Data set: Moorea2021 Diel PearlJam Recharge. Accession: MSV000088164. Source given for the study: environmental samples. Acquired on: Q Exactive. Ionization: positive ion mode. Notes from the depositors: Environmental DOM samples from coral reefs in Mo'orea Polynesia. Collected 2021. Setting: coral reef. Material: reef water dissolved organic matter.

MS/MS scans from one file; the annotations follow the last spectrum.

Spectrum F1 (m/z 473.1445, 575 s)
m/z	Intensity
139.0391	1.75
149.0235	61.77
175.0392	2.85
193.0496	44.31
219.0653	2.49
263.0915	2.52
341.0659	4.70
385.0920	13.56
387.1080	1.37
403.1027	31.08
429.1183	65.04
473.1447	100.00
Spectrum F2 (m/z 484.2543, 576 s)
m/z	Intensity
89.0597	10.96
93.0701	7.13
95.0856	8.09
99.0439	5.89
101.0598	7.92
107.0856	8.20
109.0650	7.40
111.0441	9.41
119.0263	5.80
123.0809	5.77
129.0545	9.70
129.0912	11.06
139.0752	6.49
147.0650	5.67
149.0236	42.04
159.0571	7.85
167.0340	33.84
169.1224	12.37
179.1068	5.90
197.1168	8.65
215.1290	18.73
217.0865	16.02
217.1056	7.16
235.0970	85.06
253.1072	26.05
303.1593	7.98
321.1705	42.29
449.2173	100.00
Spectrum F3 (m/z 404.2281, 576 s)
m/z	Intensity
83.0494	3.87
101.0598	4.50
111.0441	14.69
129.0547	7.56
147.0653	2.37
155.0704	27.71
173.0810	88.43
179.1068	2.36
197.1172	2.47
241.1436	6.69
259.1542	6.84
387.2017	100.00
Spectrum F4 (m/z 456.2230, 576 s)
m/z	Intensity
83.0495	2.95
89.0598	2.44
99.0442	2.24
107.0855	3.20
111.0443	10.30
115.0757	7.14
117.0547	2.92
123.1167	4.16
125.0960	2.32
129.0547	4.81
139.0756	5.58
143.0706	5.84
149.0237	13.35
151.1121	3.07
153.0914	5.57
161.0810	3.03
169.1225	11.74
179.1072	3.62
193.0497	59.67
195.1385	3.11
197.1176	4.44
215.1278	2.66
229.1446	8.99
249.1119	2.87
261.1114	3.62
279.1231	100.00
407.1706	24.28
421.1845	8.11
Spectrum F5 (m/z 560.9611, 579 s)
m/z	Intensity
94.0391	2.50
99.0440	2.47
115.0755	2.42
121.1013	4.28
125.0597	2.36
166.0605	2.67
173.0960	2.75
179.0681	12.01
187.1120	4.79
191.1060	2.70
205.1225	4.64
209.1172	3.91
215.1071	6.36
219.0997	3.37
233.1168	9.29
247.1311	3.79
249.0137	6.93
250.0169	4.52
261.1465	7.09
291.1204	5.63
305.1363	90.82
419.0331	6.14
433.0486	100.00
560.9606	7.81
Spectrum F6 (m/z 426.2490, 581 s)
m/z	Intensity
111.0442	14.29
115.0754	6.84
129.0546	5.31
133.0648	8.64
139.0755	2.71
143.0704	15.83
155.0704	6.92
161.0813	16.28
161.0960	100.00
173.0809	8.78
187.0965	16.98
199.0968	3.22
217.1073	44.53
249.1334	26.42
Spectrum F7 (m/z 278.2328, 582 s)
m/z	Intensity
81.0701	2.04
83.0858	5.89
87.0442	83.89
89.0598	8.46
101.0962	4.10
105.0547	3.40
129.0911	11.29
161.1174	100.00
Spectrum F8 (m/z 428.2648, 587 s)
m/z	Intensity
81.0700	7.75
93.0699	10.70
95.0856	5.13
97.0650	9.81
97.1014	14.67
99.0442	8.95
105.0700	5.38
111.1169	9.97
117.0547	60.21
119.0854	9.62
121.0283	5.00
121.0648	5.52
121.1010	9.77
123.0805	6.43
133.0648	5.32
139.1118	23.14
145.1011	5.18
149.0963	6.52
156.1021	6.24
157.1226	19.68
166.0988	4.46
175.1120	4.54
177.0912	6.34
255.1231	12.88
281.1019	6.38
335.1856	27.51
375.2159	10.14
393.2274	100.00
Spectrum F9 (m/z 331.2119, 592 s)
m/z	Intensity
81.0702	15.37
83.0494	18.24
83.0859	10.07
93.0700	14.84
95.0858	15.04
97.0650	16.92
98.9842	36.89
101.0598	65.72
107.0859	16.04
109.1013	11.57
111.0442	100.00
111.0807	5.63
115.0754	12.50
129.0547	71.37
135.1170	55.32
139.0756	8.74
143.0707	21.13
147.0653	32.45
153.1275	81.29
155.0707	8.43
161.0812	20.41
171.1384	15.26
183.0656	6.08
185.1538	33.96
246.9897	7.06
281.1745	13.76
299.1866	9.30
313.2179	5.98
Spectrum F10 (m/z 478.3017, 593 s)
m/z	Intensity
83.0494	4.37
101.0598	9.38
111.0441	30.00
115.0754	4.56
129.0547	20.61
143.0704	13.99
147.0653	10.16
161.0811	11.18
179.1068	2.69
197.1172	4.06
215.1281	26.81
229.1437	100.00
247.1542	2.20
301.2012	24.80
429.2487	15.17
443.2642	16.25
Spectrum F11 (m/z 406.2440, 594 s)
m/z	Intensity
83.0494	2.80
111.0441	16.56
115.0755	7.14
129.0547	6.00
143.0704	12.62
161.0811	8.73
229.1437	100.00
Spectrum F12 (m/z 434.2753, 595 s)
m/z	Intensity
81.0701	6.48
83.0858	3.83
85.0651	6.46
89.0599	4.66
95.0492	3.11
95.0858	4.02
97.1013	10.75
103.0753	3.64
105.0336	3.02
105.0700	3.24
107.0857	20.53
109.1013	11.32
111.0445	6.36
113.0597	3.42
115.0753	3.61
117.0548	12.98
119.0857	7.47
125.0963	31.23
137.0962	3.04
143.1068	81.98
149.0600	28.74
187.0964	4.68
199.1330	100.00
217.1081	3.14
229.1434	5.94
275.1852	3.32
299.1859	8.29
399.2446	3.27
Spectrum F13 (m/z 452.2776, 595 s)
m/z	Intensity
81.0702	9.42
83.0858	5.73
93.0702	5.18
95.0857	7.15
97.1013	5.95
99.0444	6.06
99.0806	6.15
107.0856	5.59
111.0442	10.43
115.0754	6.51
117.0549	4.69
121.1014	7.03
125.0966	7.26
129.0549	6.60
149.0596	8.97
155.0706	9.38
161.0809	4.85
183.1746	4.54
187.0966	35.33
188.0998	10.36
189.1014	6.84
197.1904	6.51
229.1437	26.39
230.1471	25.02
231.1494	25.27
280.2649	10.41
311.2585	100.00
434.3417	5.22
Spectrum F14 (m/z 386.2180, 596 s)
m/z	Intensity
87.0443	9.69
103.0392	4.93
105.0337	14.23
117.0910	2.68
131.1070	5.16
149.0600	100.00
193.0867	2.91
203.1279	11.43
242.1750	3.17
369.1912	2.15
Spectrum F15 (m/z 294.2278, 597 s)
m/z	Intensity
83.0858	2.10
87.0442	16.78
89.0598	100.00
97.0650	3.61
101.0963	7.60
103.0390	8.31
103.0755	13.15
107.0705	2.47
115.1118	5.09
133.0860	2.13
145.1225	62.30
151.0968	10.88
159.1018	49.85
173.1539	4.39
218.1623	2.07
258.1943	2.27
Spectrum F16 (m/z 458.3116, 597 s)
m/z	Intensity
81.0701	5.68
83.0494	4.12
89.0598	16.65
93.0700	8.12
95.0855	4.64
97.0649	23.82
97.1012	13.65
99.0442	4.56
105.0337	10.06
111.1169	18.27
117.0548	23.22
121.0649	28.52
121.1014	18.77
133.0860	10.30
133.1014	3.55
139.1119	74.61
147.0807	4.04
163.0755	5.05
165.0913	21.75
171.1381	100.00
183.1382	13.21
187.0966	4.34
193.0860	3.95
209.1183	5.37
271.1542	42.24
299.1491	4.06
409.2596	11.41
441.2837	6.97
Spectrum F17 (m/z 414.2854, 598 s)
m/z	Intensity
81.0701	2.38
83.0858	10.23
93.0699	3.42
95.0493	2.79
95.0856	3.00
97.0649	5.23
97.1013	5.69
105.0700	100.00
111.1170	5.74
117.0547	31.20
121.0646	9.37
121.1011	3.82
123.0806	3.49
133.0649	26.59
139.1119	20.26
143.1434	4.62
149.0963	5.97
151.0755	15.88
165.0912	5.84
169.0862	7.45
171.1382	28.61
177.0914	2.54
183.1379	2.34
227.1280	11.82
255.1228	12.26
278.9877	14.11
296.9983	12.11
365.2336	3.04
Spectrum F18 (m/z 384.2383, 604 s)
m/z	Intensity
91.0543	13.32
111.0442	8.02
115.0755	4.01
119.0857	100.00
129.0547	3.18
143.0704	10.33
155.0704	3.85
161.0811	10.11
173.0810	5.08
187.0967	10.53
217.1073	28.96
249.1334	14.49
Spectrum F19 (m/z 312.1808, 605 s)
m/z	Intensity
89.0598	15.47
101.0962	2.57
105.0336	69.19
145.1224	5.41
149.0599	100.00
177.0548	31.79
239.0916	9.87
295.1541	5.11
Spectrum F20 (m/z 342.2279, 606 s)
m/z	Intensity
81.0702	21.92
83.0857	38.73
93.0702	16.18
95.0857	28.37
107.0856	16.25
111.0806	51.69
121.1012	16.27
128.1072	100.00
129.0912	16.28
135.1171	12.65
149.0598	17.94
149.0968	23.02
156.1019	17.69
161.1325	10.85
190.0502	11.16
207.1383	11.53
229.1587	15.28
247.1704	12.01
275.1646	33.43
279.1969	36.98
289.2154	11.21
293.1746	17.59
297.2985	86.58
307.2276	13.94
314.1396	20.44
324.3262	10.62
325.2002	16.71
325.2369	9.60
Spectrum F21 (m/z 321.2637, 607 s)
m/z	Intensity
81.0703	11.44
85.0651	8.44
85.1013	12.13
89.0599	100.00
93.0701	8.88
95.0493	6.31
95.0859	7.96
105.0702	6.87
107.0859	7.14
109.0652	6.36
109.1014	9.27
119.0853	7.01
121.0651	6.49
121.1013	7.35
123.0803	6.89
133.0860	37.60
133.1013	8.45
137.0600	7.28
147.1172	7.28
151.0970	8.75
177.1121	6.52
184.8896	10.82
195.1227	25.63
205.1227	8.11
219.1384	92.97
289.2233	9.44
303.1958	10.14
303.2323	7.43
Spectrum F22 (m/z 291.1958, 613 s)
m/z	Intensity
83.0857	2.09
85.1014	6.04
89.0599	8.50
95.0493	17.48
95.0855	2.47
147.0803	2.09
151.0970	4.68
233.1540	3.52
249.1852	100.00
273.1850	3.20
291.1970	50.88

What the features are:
F1 (473.1445): Composition C24H25O10+; not identified further.
Peak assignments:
- 473.1447: precursor
- 429.1183: C22H21O9+
- 403.1027: C20H19O9+
- 385.0920: C20H17O8+
- 341.0659: C18H13O7+
- 193.0496: C10H9O4+
- 175.0392: C10H7O3+
- 149.0235: C8H5O3+
F2 (484.2543): Likely formula C24H34O9 ([M+NH4]+, ion C24H38NO9+). Class: Carboxylic acids and derivatives.
Peak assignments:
- 449.2173: C24H33O8+
- 321.1705: C18H25O5+
- 303.1593: C18H23O4+
- 253.1072: C13H17O5+
- 235.0970: C13H15O4+
- 217.0865: C13H13O3+
- 215.1290: C11H19O4+
- 197.1168: C11H17O3+
- 179.1068: C11H15O2+
- 169.1224: C10H17O2+
- 167.0340: C8H7O4+
- 149.0236: C8H5O3+
- 147.0650: C6H11O4+
- 139.0752: C8H11O2+
- 129.0912: C7H13O2+
- 129.0545: C6H9O3+
- 123.0809: C8H11O+
- 111.0441: C6H7O2+
- 109.0650: C7H9O+
- 107.0856: C8H11+
- 101.0598: C5H9O2+
- 99.0439: C5H7O2+
- 95.0856: C7H11+
- 93.0701: C7H9+
- 89.0597: C4H9O2+
F3 (404.2281): Likely formula C19H30O8 ([M+NH4]+, ion C19H34NO8+). Class: Carboxylic acids and derivatives.
Possible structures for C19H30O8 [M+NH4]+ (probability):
- CC1(C)COC(=O)CCCCC(=O)OCCOC(=O)CCCCC(=O)OC1, p=0.43
- other, p=0.57
Peak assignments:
- 387.2017: C19H31O8+
- 259.1542: C13H23O5+
- 241.1436: C13H21O4+
- 173.0810: C8H13O4+
- 155.0704: C8H11O3+
- 129.0547: C6H9O3+
- 111.0441: C6H7O2+
- 101.0598: C5H9O2+
F4 (456.2230): Likely formula C22H30O9 ([M+NH4]+, ion C22H34NO9+).
Peak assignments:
- 421.1845: C22H29O8+
- 407.1706: C21H27O8+
- 279.1231: C15H19O5+
- 229.1446: C12H21O4+
- 197.1176: C11H17O3+
- 193.0497: C10H9O4+
- 169.1225: C10H17O2+
- 153.0914: C9H13O2+
- 149.0237: C8H5O3+
- 143.0706: C7H11O3+
- 139.0756: C8H11O2+
- 129.0547: C6H9O3+
- 123.1167: C9H15+
- 115.0757: C6H11O2+
- 111.0443: C6H7O2+
F5 (560.9611): Not annotated.
F6 (426.2490): Likely formula C22H32O7 ([M+NH4]+, ion C22H36NO7+).
Peak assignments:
- 249.1334: C11H21O6+
- 217.1073: C10H17O5+
- 187.0965: C9H15O4+
- 173.0809: C8H13O4+
- 161.0960: C11H13O+
- 161.0813: C7H13O4+
- 155.0704: C8H11O3+
- 143.0704: C7H11O3+
- 133.0648: C9H9O+
- 129.0546: C6H9O3+
- 115.0754: C6H11O2+
- 111.0442: C6H7O2+
F7 (278.2328): Best ion formula, uncertain: C14H32NO4+. Another ion of the same compound would help confirm this.
Peak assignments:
- 161.1174: C8H17O3+
- 129.0911: C7H13O2+
- 101.0962: C6H13O+
- 87.0442: C4H7O2+
- 83.0858: C6H11+
F8 (428.2648): Likely formula C22H34O7 ([M+NH4]+, ion C22H38NO7+).
Peak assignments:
- 393.2274: C22H33O6+
- 375.2159: C22H31O5+
- 335.1856: C19H27O5+
- 255.1231: C13H19O5+
- 177.0912: C11H13O2+
- 175.1120: C12H15O+
- 157.1226: C9H17O2+
- 156.1021: C8H14NO2+
- 149.0963: C10H13O+
- 145.1011: C11H13+
- 139.1118: C9H15O+
- 133.0648: C9H9O+
- 123.0805: C8H11O+
- 121.1010: C9H13+
- 121.0648: C8H9O+
- 121.0283: C7H5O2+
- 119.0854: C9H11+
- 117.0547: C5H9O3+
- 111.1169: C8H15+
- 105.0700: C8H9+
- 99.0442: C5H7O2+
- 97.1014: C7H13+
- 97.0650: C6H9O+
- 95.0856: C7H11+
- 93.0699: C7H9+
- 81.0700: C6H9+
F9 (331.2119): Likely formula C17H30O6 ([M+H]+, ion C17H31O6+). Class: Fatty Acyls.
Peak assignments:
- 299.1866: C16H27O5+
- 281.1745: C16H25O4+
- 185.1538: C11H21O2+
- 171.1384: C10H19O2+
- 161.0812: C7H13O4+
- 155.0707: C8H11O3+
- 153.1275: C10H17O+
- 147.0653: C6H11O4+
- 143.0707: C7H11O3+
- 139.0756: C8H11O2+
- 135.1170: C10H15+
- 129.0547: C6H9O3+
- 115.0754: C6H11O2+
- 111.0807: C7H11O+
- 111.0442: C6H7O2+
- 109.1013: C8H13+
- 107.0859: C8H11+
- 101.0598: C5H9O2+
- 97.0650: C6H9O+
- 95.0858: C7H11+
- 93.0700: C7H9+
- 83.0859: C6H11+
- 83.0494: C5H7O+
- 81.0702: C6H9+
F10 (478.3017): Likely formula C23H40O9 ([M+NH4]+, ion C23H44NO9+).
Peak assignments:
- 443.2642: C23H39O8+
- 429.2487: C22H37O8+
- 301.2012: C16H29O5+
- 229.1437: C12H21O4+
- 215.1281: C11H19O4+
- 197.1172: C11H17O3+
- 161.0811: C7H13O4+
- 147.0653: C6H11O4+
- 143.0704: C7H11O3+
- 129.0547: C6H9O3+
- 115.0754: C6H11O2+
- 111.0441: C6H7O2+
- 101.0598: C5H9O2+
- 83.0494: C5H7O+
F11 (406.2440): Likely formula C19H32O8 ([M+NH4]+, ion C19H36NO8+).
Possible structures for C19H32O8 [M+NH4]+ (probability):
- COC(=O)CCCCC(=O)OCC(C)(C)COC(=O)CCCCC(=O)OC (in silico), p=0.12
- other, p=0.88
Peak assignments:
- 229.1437: C12H21O4+
- 161.0811: C7H13O4+
- 143.0704: C7H11O3+
- 129.0547: C6H9O3+
- 115.0755: C6H11O2+
- 111.0441: C6H7O2+
F12 (434.2753): Likely formula C21H36O8 ([M+NH4]+, ion C21H40NO8+).
Peak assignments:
- 299.1859: C16H27O5+
- 229.1434: C12H21O4+
- 199.1330: C11H19O3+
- 187.0964: C9H15O4+
- 149.0600: C9H9O2+
- 143.1068: C8H15O2+
- 125.0963: C8H13O+
- 119.0857: C9H11+
- 117.0548: C5H9O3+
- 111.0445: C6H7O2+
- 109.1013: C8H13+
- 107.0857: C8H11+
- 97.1013: C7H13+
- 95.0858: C7H11+
- 89.0599: C4H9O2+
- 85.0651: C5H9O+
- 81.0701: C6H9+
F13 (452.2776): [M+H]+ of LPE 16:1, C21H42NO7P (rule-based lipid annotation).
Peak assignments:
- 311.2585: C19H35O3+
- 280.2649: C18H34NO+
- 229.1437: C12H21O4+
- 197.1904: C13H25O+
- 187.0966: C9H15O4+
- 183.1746: C12H23O+
- 161.0809: C7H13O4+
- 155.0706: C8H11O3+
- 149.0596: C9H9O2+
- 129.0549: C6H9O3+
- 125.0966: C8H13O+
- 121.1014: C9H13+
- 117.0549: C5H9O3+
- 115.0754: C6H11O2+
- 111.0442: C6H7O2+
- 107.0856: C8H11+
- 99.0806: C6H11O+
- 99.0444: C5H7O2+
- 97.1013: C7H13+
- 95.0857: C7H11+
- 93.0702: C7H9+
- 83.0858: C6H11+
- 81.0702: C6H9+
F14 (386.2180): Likely formula C19H28O7 ([M+NH4]+, ion C19H32NO7+). Class: Benzene and substituted derivatives.
Peak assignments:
- 203.1279: C10H19O4+
- 149.0600: C9H9O2+
- 131.1070: C7H15O2+
- 105.0337: C7H5O+
- 103.0392: C4H7O3+
- 87.0443: C4H7O2+
F15 (294.2278): Likely formula C14H28O5 ([M+NH4]+, ion C14H32NO5+).
Possible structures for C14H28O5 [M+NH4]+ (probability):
- butyl 2-[2-(2-butoxyethoxy)ethoxy]acetate, CCCCOCCOCCOCC(=O)OCCCC, p=0.07
- 1-[2-[2-[2-(2-ethenoxyethoxy)ethoxy]ethoxy]ethoxy]butane, C=COCCOCCOCCOCCOCCCC, p=0.05
- other, p=0.88
Peak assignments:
- 173.1539: C10H21O2+
- 159.1018: C8H15O3+
- 151.0968: C6H15O4+
- 145.1225: C8H17O2+
- 115.1118: C7H15O+
- 103.0755: C5H11O2+
- 103.0390: C4H7O3+
- 101.0963: C6H13O+
- 89.0598: C4H9O2+
- 87.0442: C4H7O2+
F16 (458.3116): Likely formula C24H40O7 ([M+NH4]+, ion C24H44NO7+).
Peak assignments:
- 441.2837: C24H41O7+
- 409.2596: C23H37O6+
- 299.1491: C15H23O6+
- 271.1542: C14H23O5+
- 209.1183: C12H17O3+
- 187.0966: C9H15O4+
- 183.1382: C11H19O2+
- 171.1381: C10H19O2+
- 165.0913: C10H13O2+
- 163.0755: C10H11O2+
- 147.0807: C10H11O+
- 139.1119: C9H15O+
- 121.1014: C9H13+
- 121.0649: C8H9O+
- 117.0548: C5H9O3+
- 111.1169: C8H15+
- 105.0337: C7H5O+
- 99.0442: C5H7O2+
- 97.1012: C7H13+
- 97.0649: C6H9O+
- 95.0855: C7H11+
- 93.0700: C7H9+
- 83.0494: C5H7O+
- 81.0701: C6H9+
F17 (414.2854): Likely formula C22H36O6 ([M+NH4]+, ion C22H40NO6+).
Peak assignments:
- 255.1228: C13H19O5+
- 227.1280: C12H19O4+
- 171.1382: C10H19O2+
- 169.0862: C9H13O3+
- 165.0912: C10H13O2+
- 151.0755: C9H11O2+
- 149.0963: C10H13O+
- 143.1434: C9H19O+
- 139.1119: C9H15O+
- 133.0649: C9H9O+
- 121.0646: C8H9O+
- 117.0547: C5H9O3+
- 111.1170: C8H15+
- 105.0700: C8H9+
- 97.1013: C7H13+
- 97.0649: C6H9O+
- 83.0858: C6H11+
F18 (384.2383): Composition C20H34NO6+; not identified further. Class: Benzene and substituted derivatives.
Peak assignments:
- 249.1334: C11H21O6+
- 217.1073: C10H17O5+
- 187.0967: C9H15O4+
- 173.0810: C8H13O4+
- 161.0811: C7H13O4+
- 143.0704: C7H11O3+
- 119.0857: C9H11+
- 115.0755: C6H11O2+
- 111.0442: C6H7O2+
- 91.0543: C7H7+
F19 (312.1808): Composition C16H26NO5+; not identified further. Class: Benzene and substituted derivatives.
Peak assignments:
- 295.1541: C16H23O5+
- 239.0916: C12H15O5+
- 149.0599: C9H9O2+
- 145.1224: C8H17O2+
- 105.0336: C7H5O+
- 89.0598: C4H9O2+
F20 (342.2279): Composition C18H32NO5+; not identified further.
Peak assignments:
- 325.2002: C18H29O5+
- 293.1746: C17H25O4+
- 279.1969: C17H27O3+
- 275.1646: C17H23O3+
- 247.1704: C16H23O2+
- 229.1587: C16H21O+
- 207.1383: C13H19O2+
- 161.1325: C12H17+
- 156.1019: C8H14NO2+
- 149.0968: C10H13O+
- 149.0598: C9H9O2+
- 135.1171: C10H15+
- 129.0912: C7H13O2+
- 121.1012: C9H13+
- 111.0806: C7H11O+
- 107.0856: C8H11+
- 95.0857: C7H11+
- 93.0702: C7H9+
- 83.0857: C6H11+
- 81.0702: C6H9+
F21 (321.2637): Likely formula C17H36O5 ([M+H]+, ion C17H37O5+). Class: Organooxygen compounds.
Possible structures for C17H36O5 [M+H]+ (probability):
- 2-[2-[2-(2-nonoxyethoxy)ethoxy]ethoxy]ethanol, CCCCCCCCCOCCOCCOCCOCCO, p=0.19
- other, p=0.81
Peak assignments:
- 195.1227: C8H19O5+
- 151.0970: C6H15O4+
- 147.1172: C11H15+
- 133.1013: C10H13+
- 123.0803: C8H11O+
- 121.1013: C9H13+
- 121.0651: C8H9O+
- 119.0853: C9H11+
- 109.1014: C8H13+
- 109.0652: C7H9O+
- 107.0859: C8H11+
- 105.0702: C8H9+
- 95.0859: C7H11+
- 95.0493: C6H7O+
- 93.0701: C7H9+
- 85.1013: C6H13+
- 85.0651: C5H9O+
- 81.0703: C6H9+
F22 (291.1958): Composition C18H27O3+; not identified further.
Peak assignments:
- 291.1970: precursor
- 249.1852: C16H25O2+
- 95.0493: C6H7O+
- 85.1014: C6H13+
